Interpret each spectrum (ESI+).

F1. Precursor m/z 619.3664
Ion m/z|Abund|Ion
519.351|100|C23H47N6O7+
201.124|87|C9H17N2O3+
301.140|75|C13H21N2O6+
319.234|71|C14H31N4O4+
619.367|48|C27H51N6O10+ precursor
401.240|32|C18H33N4O6+
283.129|25|
520.354|18|
183.113|7|
302.143|7|
501.257|7|
165.102|6|
320.238|6|
243.134|5|
419.250|5|
166.087|5|
202.127|5|
102.091|4|
[M+H]+ of C27H50N6O10. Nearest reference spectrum Desferrioxamine G1, C(CCN)CCN(O)C(=O)CCC(=O)NCCCCCN(O)C(=O)CCC(=O)NCCCCCN(O)C(=O)CCC(=O)O; the fit is partial, so an isomer is as likely. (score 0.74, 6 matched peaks). It comes off at 141 s.

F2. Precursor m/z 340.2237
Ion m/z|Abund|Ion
209.129|100|C11H17N2O2+
153.139|81|C9H17N2+
181.134|74|C10H17N2O+
340.223|28|C17H30N3O4+ precursor
243.171|22|C12H23N2O3+
210.132|7|
154.142|4|
182.137|4|
C17H30N3O4+; most likely C17H29N3O4 as [M+H]+. No structure assigned. (p = 0.98). It comes off at 144 s.

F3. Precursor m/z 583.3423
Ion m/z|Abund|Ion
583.343|100|C25H48N6NaO8+ precursor
483.243|30|C20H36N4NaO8+
383.227|11|C16H32N4NaO5+
283.127|9|C11H20N2NaO5+
183.111|5|C7H16N2NaO2+
484.247|4|
323.206|2|
423.223|2|C18H32N4NaO6+
523.322|1|C23H44N6NaO6+
132.102|1|C6H14NO2+
223.106|1|C9H16N2NaO3+
384.231|1|
465.233|1|
106.063|1|
123.089|1|
deferoxamine, CC(=O)N(O)CCCCCNC(=O)CCC(=O)N(O)CCCCCNC(=O)CCC(=O)N(O)CCCCCN or a close isomer (C25H48N6O8, [M+Na]+). Likely class: Fatty Acyls. (p = 1.00). It comes off at 137 s.
Structure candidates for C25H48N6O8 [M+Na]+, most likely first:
  deferoxamine, CC(=O)N(O)CCCCCNC(=O)CCC(=O)N(O)CCCCCNC(=O)CCC(=O)N(O)CCCCCN, p=0.36
  CCCC(CNC(=O)CCC(=O)N(O)CCCCCN)N(O)C(=O)CCC(=O)NCCCCCN(O)C(C)=O, p=0.10
  CCC(=O)N(C(=O)N(O)CCCCCN)C(CC)CCN(O)C(=O)CCC(=O)NCCCCCN(O)C(C)=O, p=0.09
  CC(=O)ONCCCCCNC(=O)CCC(=O)N(O)CCCCCNC(=O)CCC(=O)N(O)CCCCCN, p=0.08
  other, p=0.37

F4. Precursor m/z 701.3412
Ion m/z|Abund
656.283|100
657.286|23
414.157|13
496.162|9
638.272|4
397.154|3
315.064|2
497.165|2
Unassigned. It comes off at 140 s.

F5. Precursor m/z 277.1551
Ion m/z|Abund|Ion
136.076|100|C8H10NO+
277.155|49|C15H21N2O3+ precursor
249.160|29|C14H21N2O2+
171.113|21|C8H15N2O2+
107.049|16|C7H7O+
232.134|10|C14H18NO2+
204.139|9|
137.079|5|
250.164|3|
156.077|2|
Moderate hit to Cyclo(Tyr-Leu), CC(C)CC1NC(=O)C(Cc2ccc(O)cc2)NC1=O; C15H20N2O3 as [M+H]+. The formula is firmer than the structure. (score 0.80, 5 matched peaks). It comes off at 134 s.

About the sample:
Source: Flavobacterium sp. FV08
Mass spectrometer: Q Exactive
Study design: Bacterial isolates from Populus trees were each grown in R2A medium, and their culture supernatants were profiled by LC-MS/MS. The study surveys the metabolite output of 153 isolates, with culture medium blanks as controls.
Sample metadata: extract: methanol-water (1:1); material: culture supernatant; medium: R2A; strain: Flavobacterium sp. FV08; method: C18 reverse phase, positive mode, Q Exactive
Project: Populus trees 153 microbial isolates
